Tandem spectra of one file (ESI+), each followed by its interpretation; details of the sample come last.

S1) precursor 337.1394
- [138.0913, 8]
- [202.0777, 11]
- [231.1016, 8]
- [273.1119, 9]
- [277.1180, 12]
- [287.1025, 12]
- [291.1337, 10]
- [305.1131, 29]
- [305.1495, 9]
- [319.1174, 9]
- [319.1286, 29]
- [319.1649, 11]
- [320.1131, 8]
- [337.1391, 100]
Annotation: The ion is C16H21N2O6+. Eluted at 3.2 min.
Fragment ions: 138.0913 = C8H12NO+ (loss of C8H9NO5); 231.1016 = C14H15O3+ (loss of C2H6N2O3); 277.1180 = C14H17N2O4+ (loss of C2H4O2); 287.1025 = C15H15N2O4+ (loss of CH6O2); 291.1337 = C15H19N2O4+ (loss of CH2O2); 305.1131 = C15H17N2O5+ (loss of CH4O); 319.1286 = C16H19N2O5+ (loss of H2O); 320.1131 = C16H18NO6+ (loss of NH3); 337.1391 = C16H21N2O6+ (precursor)

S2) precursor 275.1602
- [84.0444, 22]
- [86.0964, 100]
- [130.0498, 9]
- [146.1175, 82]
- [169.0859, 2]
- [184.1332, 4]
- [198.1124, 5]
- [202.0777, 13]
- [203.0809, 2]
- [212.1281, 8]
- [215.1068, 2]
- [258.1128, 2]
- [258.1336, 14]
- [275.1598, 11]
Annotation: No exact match. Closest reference: gamma-Glutamylleucine, CC(C)CC(NC(=O)CCC(N)C(=O)O)C(=O)O ([M+H]+ 261.1445), shifted by +14.0157 (+CH2). Formula C12H22N2O5, [M+H]+. Reads as one more CH2 (methylated form or homolog). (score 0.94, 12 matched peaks). Eluted at 3.5 min.
Fragment ions: 84.0444 = C4H6NO+ (loss of C8H17NO4); 86.0964 = C5H12N+ (loss of C7H11NO5); 130.0498 = C5H8NO3+ (loss of C7H15NO2); 146.1175 = C7H16NO2+ (loss of C5H7NO3); 169.0859 = C9H13O3+ (loss of C3H10N2O2); 184.1332 = C10H18NO2+ (loss of C2H5NO3); 198.1124 = C10H16NO3+ (loss of C2H7NO2); 212.1281 = C11H18NO3+ (loss of CH5NO2); 258.1336 = C12H20NO5+ (loss of NH3); 275.1598 = C12H23N2O5+ (precursor)

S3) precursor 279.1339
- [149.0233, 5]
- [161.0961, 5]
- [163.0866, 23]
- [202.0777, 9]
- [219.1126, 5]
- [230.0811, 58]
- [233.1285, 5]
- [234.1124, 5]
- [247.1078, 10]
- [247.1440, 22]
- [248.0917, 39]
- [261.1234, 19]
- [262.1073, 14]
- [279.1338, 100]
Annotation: Best ion formula, uncertain: C14H19N2O4+. Eluted at 3.2 min.
Fragment ions: 149.0233 = C8H5O3+ (loss of C6H14N2O); 161.0961 = C11H13O+ (loss of C3H6N2O3); 163.0866 = C9H11N2O+ (loss of C5H8O3); 219.1126 = C12H15N2O2+ (loss of C2H4O2); 230.0811 = C13H12NO3+ (loss of CH7NO); 233.1285 = C13H17N2O2+ (loss of CH2O2); 234.1124 = C13H16NO3+ (loss of CH3NO); 247.1078 = C13H15N2O3+ (loss of CH4O); 248.0917 = C13H14NO4+ (loss of CH5N); 261.1234 = C14H17N2O3+ (loss of H2O); 262.1073 = C14H16NO4+ (loss of NH3); 279.1338 = C14H19N2O4+ (precursor)

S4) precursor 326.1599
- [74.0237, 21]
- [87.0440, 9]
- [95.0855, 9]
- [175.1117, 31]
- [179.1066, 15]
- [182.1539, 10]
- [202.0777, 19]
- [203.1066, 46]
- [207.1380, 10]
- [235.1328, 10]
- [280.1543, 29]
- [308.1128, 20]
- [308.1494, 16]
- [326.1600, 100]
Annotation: C16H24NO6+; most likely C16H23NO6 as [M+H]+. No structure assigned. Class: Carboxylic acids and derivatives. Eluted at 3.1 min.
Fragment ions: 74.0237 = C2H4NO2+; 87.0440 = C4H7O2+; 95.0855 = C7H11+; 175.1117 = C12H15O+ (loss of C4H9NO5); 179.1066 = C11H15O2+ (loss of C5H9NO4); 182.1539 = C11H20NO+ (loss of C5H4O5); 203.1066 = C13H15O2+ (loss of C3H9NO4); 207.1380 = C13H19O2+ (loss of C3H5NO4); 235.1328 = C14H19O3+ (loss of C2H5NO3); 280.1543 = C15H22NO4+ (loss of CH2O2); 308.1494 = C16H22NO5+ (loss of H2O); 326.1600 = C16H24NO6+ (precursor)

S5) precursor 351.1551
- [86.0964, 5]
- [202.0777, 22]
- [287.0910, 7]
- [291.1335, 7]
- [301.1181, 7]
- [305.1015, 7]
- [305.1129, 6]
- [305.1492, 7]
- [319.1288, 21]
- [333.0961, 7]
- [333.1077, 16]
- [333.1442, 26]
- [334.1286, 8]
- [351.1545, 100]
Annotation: The ion is C17H23N2O6+. Eluted at 2.9 min.
Fragment ions: 86.0964 = C5H12N+; 287.0910 = C16H15O5+ (loss of CH8N2O); 291.1335 = C15H19N2O4+ (loss of C2H4O2); 301.1181 = C16H17N2O4+ (loss of CH6O2); 305.1015 = C16H17O6+ (loss of CH6N2); 305.1129 = C15H17N2O5+ (loss of C2H6O); 305.1492 = C16H21N2O4+ (loss of CH2O2); 319.1288 = C16H19N2O5+ (loss of CH4O); 333.1442 = C17H21N2O5+ (loss of H2O); 334.1286 = C17H20NO6+ (loss of NH3); 351.1545 = C17H23N2O6+ (precursor)

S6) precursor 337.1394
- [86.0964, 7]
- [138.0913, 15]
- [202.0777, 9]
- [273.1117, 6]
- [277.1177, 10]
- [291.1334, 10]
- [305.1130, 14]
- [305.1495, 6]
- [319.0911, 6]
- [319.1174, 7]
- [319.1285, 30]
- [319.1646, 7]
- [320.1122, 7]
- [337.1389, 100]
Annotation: The ion is C16H21N2O6+. Eluted at 2.8 min.
Fragment ions: 86.0964 = C5H12N+; 138.0913 = C8H12NO+ (loss of C8H9NO5); 277.1177 = C14H17N2O4+ (loss of C2H4O2); 291.1334 = C15H19N2O4+ (loss of CH2O2); 305.1130 = C15H17N2O5+ (loss of CH4O); 319.1285 = C16H19N2O5+ (loss of H2O); 320.1122 = C16H18NO6+ (loss of NH3); 337.1389 = C16H21N2O6+ (precursor)

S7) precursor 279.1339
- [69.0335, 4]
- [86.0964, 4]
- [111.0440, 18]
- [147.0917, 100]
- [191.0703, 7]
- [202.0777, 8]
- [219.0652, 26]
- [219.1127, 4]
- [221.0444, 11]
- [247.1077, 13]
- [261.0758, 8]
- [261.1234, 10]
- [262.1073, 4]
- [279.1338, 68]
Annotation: The ion is C14H19N2O4+. Eluted at 3.0 min.
Fragment ions: 69.0335 = C4H5O+; 86.0964 = C5H12N+ (loss of C9H7NO4); 111.0440 = C6H7O2+ (loss of C8H12N2O2); 147.0917 = C9H11N2+ (loss of C5H8O4); 191.0703 = C11H11O3+ (loss of C3H8N2O); 219.0652 = C12H11O4+ (loss of C2H8N2); 219.1127 = C12H15N2O2+ (loss of C2H4O2); 247.1077 = C13H15N2O3+ (loss of CH4O); 261.1234 = C14H17N2O3+ (loss of H2O); 262.1073 = C14H16NO4+ (loss of NH3); 279.1338 = C14H19N2O4+ (precursor)

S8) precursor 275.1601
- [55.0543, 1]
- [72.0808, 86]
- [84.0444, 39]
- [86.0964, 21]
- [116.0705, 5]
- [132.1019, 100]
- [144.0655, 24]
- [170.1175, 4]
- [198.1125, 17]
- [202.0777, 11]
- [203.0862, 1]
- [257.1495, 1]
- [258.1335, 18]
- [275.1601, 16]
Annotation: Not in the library, but it fragments like gamma-Glutamylleucine (CC(C)CC(NC(=O)CCC(N)C(=O)O)C(=O)O) offset by +14.0157 = +CH2. Likely C12H22N2O5, observed as [M+H]+. The formula is firmer than the structure. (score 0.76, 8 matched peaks). Eluted at 3.0 min.
Fragment ions: 84.0444 = C4H6NO+ (loss of C8H17NO4); 86.0964 = C5H12N+ (loss of C7H11NO5); 116.0705 = C5H10NO2+ (loss of C7H13NO3); 132.1019 = C6H14NO2+ (loss of C6H9NO3); 144.0655 = C6H10NO3+ (loss of C6H13NO2); 170.1175 = C9H16NO2+ (loss of C3H7NO3); 198.1125 = C10H16NO3+ (loss of C2H7NO2); 257.1495 = C12H21N2O4+ (loss of H2O); 258.1335 = C12H20NO5+ (loss of NH3); 275.1601 = C12H23N2O5+ (precursor)

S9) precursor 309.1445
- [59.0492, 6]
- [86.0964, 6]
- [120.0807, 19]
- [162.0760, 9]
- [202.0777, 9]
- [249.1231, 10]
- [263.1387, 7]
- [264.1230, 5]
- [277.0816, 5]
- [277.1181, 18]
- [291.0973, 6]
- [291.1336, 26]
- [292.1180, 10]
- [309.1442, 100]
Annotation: The ion is C15H21N2O5+. Eluted at 3.1 min.
Fragment ions: 59.0492 = C3H7O+; 86.0964 = C5H12N+; 120.0807 = C8H10N+ (loss of C7H11NO5); 162.0760 = C6H12NO4+ (loss of C9H9NO); 249.1231 = C13H17N2O3+ (loss of C2H4O2); 263.1387 = C14H19N2O3+ (loss of CH2O2); 264.1230 = C14H18NO4+ (loss of CH3NO); 277.1181 = C14H17N2O4+ (loss of CH4O); 291.1336 = C15H19N2O4+ (loss of H2O); 292.1180 = C15H18NO5+ (loss of NH3); 309.1442 = C15H21N2O5+ (precursor)

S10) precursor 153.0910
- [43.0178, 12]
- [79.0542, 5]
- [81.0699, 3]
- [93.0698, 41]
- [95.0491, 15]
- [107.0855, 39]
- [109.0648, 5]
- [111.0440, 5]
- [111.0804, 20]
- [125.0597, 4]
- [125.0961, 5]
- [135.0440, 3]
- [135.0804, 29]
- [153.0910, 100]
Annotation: The ion is C9H13O2+. Eluted at 3.4 min.
Fragment ions: 43.0178 = C2H3O+ (loss of C7H10O); 79.0542 = C6H7+ (loss of C3H6O2); 81.0699 = C6H9+ (loss of C3H4O2); 93.0698 = C7H9+ (loss of C2H4O2); 95.0491 = C6H7O+ (loss of C3H6O); 107.0855 = C8H11+ (loss of CH2O2); 109.0648 = C7H9O+ (loss of C2H4O); 111.0440 = C6H7O2+ (loss of C3H6); 111.0804 = C7H11O+ (loss of C2H2O); 125.0597 = C7H9O2+ (loss of C2H4); 125.0961 = C8H13O+ (loss of CO); 135.0804 = C9H11O+ (loss of H2O); 153.0910 = C9H13O2+ (precursor)

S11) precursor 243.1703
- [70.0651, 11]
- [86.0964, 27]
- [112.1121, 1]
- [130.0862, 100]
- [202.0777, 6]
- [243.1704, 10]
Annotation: C12H23N2O3+; most likely C12H22N2O3 as [M+H]+. No structure assigned. Class: Carboxylic acids and derivatives. Eluted at 3.4 min.
Fragment ions: 70.0651 = C4H8N+ (loss of C8H15NO3); 86.0964 = C5H12N+ (loss of C7H11NO3); 130.0862 = C6H12NO2+ (loss of C6H11NO); 243.1704 = C12H23N2O3+ (precursor)

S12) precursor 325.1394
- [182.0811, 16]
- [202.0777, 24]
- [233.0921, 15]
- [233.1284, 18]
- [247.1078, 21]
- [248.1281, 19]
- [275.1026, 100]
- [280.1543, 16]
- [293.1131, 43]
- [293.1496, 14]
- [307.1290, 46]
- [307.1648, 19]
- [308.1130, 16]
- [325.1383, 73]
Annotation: The ion is C15H21N2O6+. Eluted at 3.3 min.
Fragment ions: 182.0811 = C9H12NO3+ (loss of C6H9NO3); 233.0921 = C12H13N2O3+ (loss of C3H8O3); 233.1284 = C13H17N2O2+ (loss of C2H4O4); 247.1078 = C13H15N2O3+ (loss of C2H6O3); 248.1281 = C14H18NO3+ (loss of CH3NO3); 275.1026 = C14H15N2O4+ (loss of CH6O2); 293.1131 = C14H17N2O5+ (loss of CH4O); 307.1290 = C15H19N2O5+ (loss of H2O); 308.1130 = C15H18NO6+ (loss of NH3); 325.1383 = C15H21N2O6+ (precursor)

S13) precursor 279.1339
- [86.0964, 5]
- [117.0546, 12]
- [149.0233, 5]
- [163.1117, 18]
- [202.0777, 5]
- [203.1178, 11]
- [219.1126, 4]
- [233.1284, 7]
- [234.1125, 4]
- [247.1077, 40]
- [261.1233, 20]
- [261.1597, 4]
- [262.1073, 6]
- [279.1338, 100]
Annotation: The ion is C14H19N2O4+. Eluted at 3.1 min.
Fragment ions: 86.0964 = C5H12N+ (loss of C9H7NO4); 117.0546 = C5H9O3+ (loss of C9H10N2O); 149.0233 = C8H5O3+ (loss of C6H14N2O); 163.1117 = C11H15O+ (loss of C3H4N2O3); 203.1178 = C12H15N2O+ (loss of C2H4O3); 219.1126 = C12H15N2O2+ (loss of C2H4O2); 233.1284 = C13H17N2O2+ (loss of CH2O2); 234.1125 = C13H16NO3+ (loss of CH3NO); 247.1077 = C13H15N2O3+ (loss of CH4O); 261.1233 = C14H17N2O3+ (loss of H2O); 262.1073 = C14H16NO4+ (loss of NH3); 279.1338 = C14H19N2O4+ (precursor)

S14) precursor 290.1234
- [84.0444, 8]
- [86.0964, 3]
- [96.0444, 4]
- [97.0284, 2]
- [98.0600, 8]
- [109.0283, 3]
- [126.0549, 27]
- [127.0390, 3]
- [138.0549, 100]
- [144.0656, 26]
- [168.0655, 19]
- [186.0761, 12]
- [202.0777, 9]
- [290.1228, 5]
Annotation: The ion is C12H20NO7+. Eluted at 2.9 min.
Fragment ions: 84.0444 = C4H6NO+; 96.0444 = C5H6NO+ (loss of C7H14O6); 98.0600 = C5H8NO+ (loss of C7H12O6); 126.0549 = C6H8NO2+ (loss of C6H12O5); 138.0549 = C7H8NO2+ (loss of C5H12O5); 144.0656 = C6H10NO3+ (loss of C6H10O4); 168.0655 = C8H10NO3+ (loss of C4H10O4); 186.0761 = C8H12NO4+ (loss of C4H8O3); 290.1228 = C12H20NO7+ (precursor)

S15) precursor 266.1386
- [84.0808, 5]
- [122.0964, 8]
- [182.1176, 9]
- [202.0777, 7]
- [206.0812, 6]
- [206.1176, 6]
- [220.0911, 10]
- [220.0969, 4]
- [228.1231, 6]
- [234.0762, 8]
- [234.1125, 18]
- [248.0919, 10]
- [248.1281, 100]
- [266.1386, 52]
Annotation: The ion is C14H20NO4+. Eluted at 3.4 min.
Fragment ions: 84.0808 = C5H10N+ (loss of C9H10O4); 122.0964 = C8H12N+ (loss of C6H8O4); 182.1176 = C10H16NO2+ (loss of C4H4O2); 206.0812 = C11H12NO3+ (loss of C3H8O); 206.1176 = C12H16NO2+ (loss of C2H4O2); 220.0969 = C12H14NO3+ (loss of C2H6O); 228.1231 = C11H18NO4+ (loss of C3H2); 234.1125 = C13H16NO3+ (loss of CH4O); 248.1281 = C14H18NO3+ (loss of H2O); 266.1386 = C14H20NO4+ (precursor)

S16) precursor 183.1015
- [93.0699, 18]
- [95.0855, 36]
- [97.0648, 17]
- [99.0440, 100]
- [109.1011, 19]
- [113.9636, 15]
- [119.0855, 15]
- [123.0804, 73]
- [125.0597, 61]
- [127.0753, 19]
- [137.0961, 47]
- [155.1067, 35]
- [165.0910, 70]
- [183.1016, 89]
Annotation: C10H15O3+; most likely C10H14O3 as [M+H]+. No structure assigned. Eluted at 2.9 min.
Fragment ions: 93.0699 = C7H9+ (loss of C3H6O3); 95.0855 = C7H11+ (loss of C3H4O3); 97.0648 = C6H9O+ (loss of C4H6O2); 99.0440 = C5H7O2+ (loss of C5H8O); 109.1011 = C8H13+ (loss of C2H2O3); 119.0855 = C9H11+ (loss of CH2O2 + H2O); 125.0597 = C7H9O2+ (loss of C3H6O); 127.0753 = C7H11O2+ (loss of C3H4O); 137.0961 = C9H13O+ (loss of CH2O2); 155.1067 = C9H15O2+ (loss of CO); 165.0910 = C10H13O2+ (loss of H2O); 183.1016 = C10H15O3+ (precursor)

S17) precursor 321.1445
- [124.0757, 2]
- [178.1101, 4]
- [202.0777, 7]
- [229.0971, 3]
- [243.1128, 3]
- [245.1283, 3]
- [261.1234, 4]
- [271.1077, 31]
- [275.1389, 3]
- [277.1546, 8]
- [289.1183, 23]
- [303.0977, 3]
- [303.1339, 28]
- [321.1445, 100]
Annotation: The ion is C16H21N2O5+. Eluted at 3.1 min.
Fragment ions: 124.0757 = C7H10NO+ (loss of C9H11NO4); 178.1101 = C10H14N2O+•; 229.0971 = C13H13N2O2+ (loss of C3H8O3); 243.1128 = C14H15N2O2+ (loss of C2H6O3); 245.1283 = C14H17N2O2+ (loss of C2H4O3); 261.1234 = C14H17N2O3+ (loss of C2H4O2); 271.1077 = C15H15N2O3+ (loss of CH6O2); 275.1389 = C15H19N2O3+ (loss of CH2O2); 277.1546 = C15H21N2O3+ (loss of CO2); 289.1183 = C15H17N2O4+ (loss of CH4O); 303.1339 = C16H19N2O4+ (loss of H2O); 321.1445 = C16H21N2O5+ (precursor)

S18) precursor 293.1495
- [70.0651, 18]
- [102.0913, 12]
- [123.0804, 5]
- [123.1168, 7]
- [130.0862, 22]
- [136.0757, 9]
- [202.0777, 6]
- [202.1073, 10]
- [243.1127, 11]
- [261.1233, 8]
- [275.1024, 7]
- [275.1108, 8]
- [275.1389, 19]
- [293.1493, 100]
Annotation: The ion is C15H21N2O4+. Eluted at 2.9 min.
Fragment ions: 70.0651 = C4H8N+; 102.0913 = C5H12NO+ (loss of C10H9NO3); 123.1168 = C9H15+ (loss of C6H6N2O4); 130.0862 = C6H12NO2+ (loss of C9H9NO2); 136.0757 = C8H10NO+ (loss of C7H11NO3); 202.1073 = C9H16NO4+ (loss of C6H5N); 243.1127 = C14H15N2O2+ (loss of CH6O2); 261.1233 = C14H17N2O3+ (loss of CH4O); 275.1389 = C15H19N2O3+ (loss of H2O); 293.1493 = C15H21N2O4+ (precursor)

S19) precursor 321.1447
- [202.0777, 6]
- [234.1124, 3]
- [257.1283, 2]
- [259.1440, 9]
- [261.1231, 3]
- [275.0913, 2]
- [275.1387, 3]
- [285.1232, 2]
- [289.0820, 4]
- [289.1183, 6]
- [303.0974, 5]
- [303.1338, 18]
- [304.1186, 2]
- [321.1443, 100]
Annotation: The ion is C16H21N2O5+. Eluted at 2.8 min.
Fragment ions: 234.1124 = C13H16NO3+ (loss of C3H5NO2); 257.1283 = C15H17N2O2+ (loss of CH2O2 + H2O); 259.1440 = C15H19N2O2+ (loss of CH2O3); 261.1231 = C14H17N2O3+ (loss of C2H4O2); 275.0913 = C15H15O5+ (loss of CH6N2); 275.1387 = C15H19N2O3+ (loss of CH2O2); 285.1232 = C16H17N2O3+ (loss of 2 H2O); 289.1183 = C15H17N2O4+ (loss of CH4O); 303.1338 = C16H19N2O4+ (loss of H2O); 304.1186 = C16H18NO5+ (loss of NH3); 321.1443 = C16H21N2O5+ (precursor)

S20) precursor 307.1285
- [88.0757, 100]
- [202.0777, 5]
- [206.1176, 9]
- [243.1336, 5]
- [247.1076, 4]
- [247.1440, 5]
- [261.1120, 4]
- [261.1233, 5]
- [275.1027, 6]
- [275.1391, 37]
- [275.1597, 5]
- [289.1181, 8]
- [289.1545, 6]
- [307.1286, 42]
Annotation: Best ion formula, uncertain: C15H19N2O5+. May be an in-source fragment. Eluted at 3.2 min.
Fragment ions: 88.0757 = C4H10NO+; 206.1176 = C12H16NO2+ (loss of C3H3NO3); 247.1076 = C13H15N2O3+ (loss of C2H4O2); 261.1233 = C14H17N2O3+ (loss of CH2O2); 275.1027 = C14H15N2O4+ (loss of CH4O); 289.1181 = C15H17N2O4+ (loss of H2O); 307.1286 = C15H19N2O5+ (precursor)

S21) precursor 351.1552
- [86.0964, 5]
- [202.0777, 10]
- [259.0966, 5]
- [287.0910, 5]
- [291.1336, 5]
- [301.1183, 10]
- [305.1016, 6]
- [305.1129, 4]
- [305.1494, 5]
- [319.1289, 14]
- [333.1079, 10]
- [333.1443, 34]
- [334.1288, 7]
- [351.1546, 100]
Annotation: The ion is C17H23N2O6+. Eluted at 2.8 min.
Fragment ions: 86.0964 = C5H12N+; 259.0966 = C15H15O4+ (loss of C2H8N2O2); 287.0910 = C16H15O5+ (loss of CH8N2O); 291.1336 = C15H19N2O4+ (loss of C2H4O2); 301.1183 = C16H17N2O4+ (loss of CH6O2); 305.1016 = C16H17O6+ (loss of CH6N2); 305.1129 = C15H17N2O5+ (loss of C2H6O); 305.1494 = C16H21N2O4+ (loss of CH2O2); 319.1289 = C16H19N2O5+ (loss of CH4O); 333.1443 = C17H21N2O5+ (loss of H2O); 334.1288 = C17H20NO6+ (loss of NH3); 351.1546 = C17H23N2O6+ (precursor)

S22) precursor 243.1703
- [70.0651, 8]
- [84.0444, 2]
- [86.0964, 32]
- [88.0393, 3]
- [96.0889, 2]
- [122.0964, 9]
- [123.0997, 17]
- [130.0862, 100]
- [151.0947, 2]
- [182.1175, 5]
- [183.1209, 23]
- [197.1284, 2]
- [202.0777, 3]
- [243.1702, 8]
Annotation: C12H23N2O3+; most likely C12H22N2O3 as [M+H]+. No structure assigned. Class: Carboxylic acids and derivatives. Eluted at 3.3 min.
Possible structures for C12H22N2O3 [M+H]+ (probability): CCC(C)C(N)C(=O)N1CCCC1C(=O)OC (in silico) (0.13); something else (0.87)
Fragment ions: 70.0651 = C4H8N+ (loss of C8H15NO3); 86.0964 = C5H12N+ (loss of C7H11NO3); 122.0964 = C8H12N+ (loss of C4H11NO3); 130.0862 = C6H12NO2+ (loss of C6H11NO); 182.1175 = C10H16NO2+ (loss of C2H7NO); 243.1702 = C12H23N2O3+ (precursor)

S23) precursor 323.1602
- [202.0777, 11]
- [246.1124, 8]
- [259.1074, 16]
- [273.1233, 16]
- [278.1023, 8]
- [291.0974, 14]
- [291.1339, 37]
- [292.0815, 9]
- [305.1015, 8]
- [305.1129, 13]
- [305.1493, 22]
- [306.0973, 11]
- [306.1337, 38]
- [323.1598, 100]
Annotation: The ion is C16H23N2O5+. Eluted at 3.4 min.
Fragment ions: 246.1124 = C14H16NO3+ (loss of C2H7NO2); 259.1074 = C14H15N2O3+ (loss of C2H8O2); 273.1233 = C15H17N2O3+ (loss of CH6O2); 278.1023 = C14H16NO5+ (loss of C2H7N); 291.1339 = C15H19N2O4+ (loss of CH4O); 305.1493 = C16H21N2O4+ (loss of H2O); 306.1337 = C16H20NO5+ (loss of NH3); 323.1598 = C16H23N2O5+ (precursor)

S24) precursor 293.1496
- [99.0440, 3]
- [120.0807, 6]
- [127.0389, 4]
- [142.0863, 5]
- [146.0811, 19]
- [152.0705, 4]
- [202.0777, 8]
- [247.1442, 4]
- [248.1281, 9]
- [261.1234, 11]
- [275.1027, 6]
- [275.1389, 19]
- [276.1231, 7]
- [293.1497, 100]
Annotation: Unknown. Eluted at 3.2 min.

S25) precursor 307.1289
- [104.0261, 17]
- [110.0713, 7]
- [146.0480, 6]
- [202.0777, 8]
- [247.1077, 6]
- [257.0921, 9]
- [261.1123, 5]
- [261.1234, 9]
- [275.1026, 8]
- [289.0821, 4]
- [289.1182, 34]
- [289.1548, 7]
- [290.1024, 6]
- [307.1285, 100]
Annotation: The ion is C15H19N2O5+. Eluted at 2.9 min.
Fragment ions: 104.0261 = C7H4O+•; 146.0480 = C8H6N2O+•; 247.1077 = C13H15N2O3+ (loss of C2H4O2); 257.0921 = C14H13N2O3+ (loss of CH6O2); 261.1234 = C14H17N2O3+ (loss of CH2O2); 275.1026 = C14H15N2O4+ (loss of CH4O); 289.1182 = C15H17N2O4+ (loss of H2O); 290.1024 = C15H16NO5+ (loss of NH3); 307.1285 = C15H19N2O5+ (precursor)

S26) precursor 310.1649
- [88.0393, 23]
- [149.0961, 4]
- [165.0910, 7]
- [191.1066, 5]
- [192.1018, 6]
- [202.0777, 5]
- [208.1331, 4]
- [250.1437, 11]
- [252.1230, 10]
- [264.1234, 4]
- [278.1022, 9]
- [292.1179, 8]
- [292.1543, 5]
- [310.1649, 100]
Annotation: The ion is C16H24NO5+. Eluted at 3.1 min.
Fragment ions: 88.0393 = C3H6NO2+; 149.0961 = C10H13O+ (loss of C6H11NO4); 165.0910 = C10H13O2+ (loss of C6H11NO3); 191.1066 = C12H15O2+ (loss of C4H9NO3); 192.1018 = C11H14NO2+ (loss of C5H10O3); 208.1331 = C12H18NO2+ (loss of C4H6O3); 250.1437 = C14H20NO3+ (loss of C2H4O2); 252.1230 = C13H18NO4+ (loss of C3H6O); 264.1234 = C14H18NO4+ (loss of C2H6O); 292.1543 = C16H22NO4+ (loss of H2O); 310.1649 = C16H24NO5+ (precursor)

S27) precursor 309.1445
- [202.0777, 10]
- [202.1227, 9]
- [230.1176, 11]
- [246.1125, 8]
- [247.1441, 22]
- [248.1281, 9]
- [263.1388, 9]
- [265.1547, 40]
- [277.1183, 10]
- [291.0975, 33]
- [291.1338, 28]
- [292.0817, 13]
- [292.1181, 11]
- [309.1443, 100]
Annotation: The ion is C15H21N2O5+. Eluted at 2.9 min.
Fragment ions: 202.1227 = C13H16NO+ (loss of C2H5NO4); 230.1176 = C14H16NO2+ (loss of CH5NO3); 246.1125 = C14H16NO3+ (loss of CH5NO2); 247.1441 = C14H19N2O2+ (loss of CH2O3); 248.1281 = C14H18NO3+ (loss of CH3NO2); 263.1388 = C14H19N2O3+ (loss of CH2O2); 265.1547 = C14H21N2O3+ (loss of CO2); 277.1183 = C14H17N2O4+ (loss of CH4O); 291.1338 = C15H19N2O4+ (loss of H2O); 292.1181 = C15H18NO5+ (loss of NH3); 309.1443 = C15H21N2O5+ (precursor)

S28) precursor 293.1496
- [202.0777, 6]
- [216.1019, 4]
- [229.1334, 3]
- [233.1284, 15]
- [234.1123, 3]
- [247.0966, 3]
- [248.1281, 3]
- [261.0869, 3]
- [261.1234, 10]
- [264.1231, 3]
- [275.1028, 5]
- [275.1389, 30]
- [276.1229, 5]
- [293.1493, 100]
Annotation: The ion is C15H21N2O4+. Eluted at 3.1 min.
Fragment ions: 216.1019 = C13H14NO2+ (loss of C2H7NO2); 229.1334 = C14H17N2O+ (loss of CH2O2 + H2O); 233.1284 = C13H17N2O2+ (loss of C2H4O2); 234.1123 = C13H16NO3+ (loss of C2H5NO); 247.0966 = C14H15O4+ (loss of CH6N2); 248.1281 = C14H18NO3+ (loss of CH3NO); 261.1234 = C14H17N2O3+ (loss of CH4O); 264.1231 = C14H18NO4+ (loss of CH3N); 275.1389 = C15H19N2O3+ (loss of H2O); 276.1229 = C15H18NO4+ (loss of NH3); 293.1493 = C15H21N2O4+ (precursor)

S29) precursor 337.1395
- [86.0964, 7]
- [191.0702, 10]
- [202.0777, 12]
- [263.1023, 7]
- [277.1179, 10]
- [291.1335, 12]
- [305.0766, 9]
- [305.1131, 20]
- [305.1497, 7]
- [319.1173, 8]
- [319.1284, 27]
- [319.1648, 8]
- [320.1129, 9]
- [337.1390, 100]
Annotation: C16H21N2O6+; most likely C16H20N2O6 as [M+H]+. No structure assigned. Eluted at 3.0 min.
Possible structures for C16H20N2O6 [M+H]+ (probability): Pyriferine C, COc1ccc(C)c(C(=O)C2(C)N=C(O)CCC(N)C(=O)O2)c1O (0.26); something else (0.74)
Fragment ions: 86.0964 = C5H12N+; 191.0702 = C11H11O3+ (loss of C5H10N2O3); 263.1023 = C13H15N2O4+ (loss of C3H6O2); 277.1179 = C14H17N2O4+ (loss of C2H4O2); 291.1335 = C15H19N2O4+ (loss of CH2O2); 305.1131 = C15H17N2O5+ (loss of CH4O); 319.1284 = C16H19N2O5+ (loss of H2O); 320.1129 = C16H18NO6+ (loss of NH3); 337.1390 = C16H21N2O6+ (precursor)

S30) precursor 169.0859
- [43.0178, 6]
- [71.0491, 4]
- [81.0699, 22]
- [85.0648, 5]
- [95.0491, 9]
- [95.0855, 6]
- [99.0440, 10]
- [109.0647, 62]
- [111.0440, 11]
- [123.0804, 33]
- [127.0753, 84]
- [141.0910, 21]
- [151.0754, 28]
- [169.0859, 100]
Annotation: C9H13O3+; most likely C9H12O3 as [M+H]+. No structure assigned. Eluted at 3.0 min.
Possible structures for C9H12O3 [M+H]+ (probability): 3-methyl-2-(3-oxobutyl)-2H-furan-5-one, CC(=O)CCC1OC(=O)C=C1C (0.16); 3,5-dimethyl-5-(2-oxopropyl)furan-2-one, CC(=O)CC1(C)C=C(C)C(=O)O1 (0.04); 8-oxaspiro[4.5]decane-7,9-dione, O=C1CC2(CCCC2)CC(=O)O1 (0.03); something else (0.77)
Fragment ions: 43.0178 = C2H3O+ (loss of C7H10O2); 71.0491 = C4H7O+ (loss of C5H6O2); 81.0699 = C6H9+ (loss of C3H4O3); 85.0648 = C5H9O+ (loss of C4H4O2); 95.0491 = C6H7O+ (loss of C3H6O2); 95.0855 = C7H11+ (loss of C2H2O3); 99.0440 = C5H7O2+ (loss of C4H6O); 109.0647 = C7H9O+ (loss of C2H4O2); 111.0440 = C6H7O2+ (loss of C3H6O); 127.0753 = C7H11O2+ (loss of C2H2O); 141.0910 = C8H13O2+ (loss of CO); 151.0754 = C9H11O2+ (loss of H2O); 169.0859 = C9H13O3+ (precursor)

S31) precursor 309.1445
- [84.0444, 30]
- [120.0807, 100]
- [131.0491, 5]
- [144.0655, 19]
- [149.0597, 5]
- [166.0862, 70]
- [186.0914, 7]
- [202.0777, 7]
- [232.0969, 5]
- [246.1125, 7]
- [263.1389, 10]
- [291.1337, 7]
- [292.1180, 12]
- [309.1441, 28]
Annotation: C15H21N2O5+; most likely C15H20N2O5 as [M+H]+. No structure assigned. Eluted at 3.3 min.
Possible structures for C15H20N2O5 [M+H]+ (probability): COC(=O)C(N)CCC(=O)NC(Cc1ccccc1)C(=O)O (in silico) (0.16); something else (0.84)
Fragment ions: 84.0444 = C4H6NO+; 120.0807 = C8H10N+ (loss of C7H11NO5); 131.0491 = C9H7O+ (loss of C6H14N2O4); 144.0655 = C6H10NO3+ (loss of C9H11NO2); 149.0597 = C9H9O2+ (loss of C6H12N2O3); 166.0862 = C9H12NO2+ (loss of C6H9NO3); 186.0914 = C12H12NO+ (loss of C3H9NO4); 232.0969 = C13H14NO3+ (loss of C2H7NO2); 246.1125 = C14H16NO3+ (loss of CH5NO2); 263.1389 = C14H19N2O3+ (loss of CH2O2); 291.1337 = C15H19N2O4+ (loss of H2O); 292.1180 = C15H18NO5+ (loss of NH3); 309.1441 = C15H21N2O5+ (precursor)

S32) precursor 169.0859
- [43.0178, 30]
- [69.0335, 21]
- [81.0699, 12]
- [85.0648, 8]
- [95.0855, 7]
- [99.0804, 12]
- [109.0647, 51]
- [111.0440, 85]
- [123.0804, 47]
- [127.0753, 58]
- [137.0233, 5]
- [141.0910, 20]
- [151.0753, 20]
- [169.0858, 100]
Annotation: No annotation. Eluted at 3.5 min.

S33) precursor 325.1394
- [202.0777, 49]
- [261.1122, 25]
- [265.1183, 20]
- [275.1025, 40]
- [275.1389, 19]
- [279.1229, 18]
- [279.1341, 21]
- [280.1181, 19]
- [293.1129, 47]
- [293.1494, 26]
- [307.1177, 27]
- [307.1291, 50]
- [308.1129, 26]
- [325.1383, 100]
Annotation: The ion is C15H21N2O6+. Eluted at 3.5 min.
Fragment ions: 265.1183 = C13H17N2O4+ (loss of C2H4O2); 275.1025 = C14H15N2O4+ (loss of CH6O2); 279.1341 = C14H19N2O4+ (loss of CH2O2); 280.1181 = C14H18NO5+ (loss of CH3NO); 293.1129 = C14H17N2O5+ (loss of CH4O); 307.1291 = C15H19N2O5+ (loss of H2O); 308.1129 = C15H18NO6+ (loss of NH3); 325.1383 = C15H21N2O6+ (precursor)

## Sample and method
Instrument: Orbitrap Exploris 120
Study design: Interlaboratory LC-MS comparison of marine dissolved organic matter and algal extracts. Samples include an algal extract, a marine DOM sample, and mixtures of the two at different ratios, measured in triplicate with blanks and QC.
Preparation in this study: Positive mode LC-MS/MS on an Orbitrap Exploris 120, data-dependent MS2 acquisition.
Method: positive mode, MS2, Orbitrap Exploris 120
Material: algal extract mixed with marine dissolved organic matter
Title: DOM Interlab LCMS Study - Lab 19
Tags: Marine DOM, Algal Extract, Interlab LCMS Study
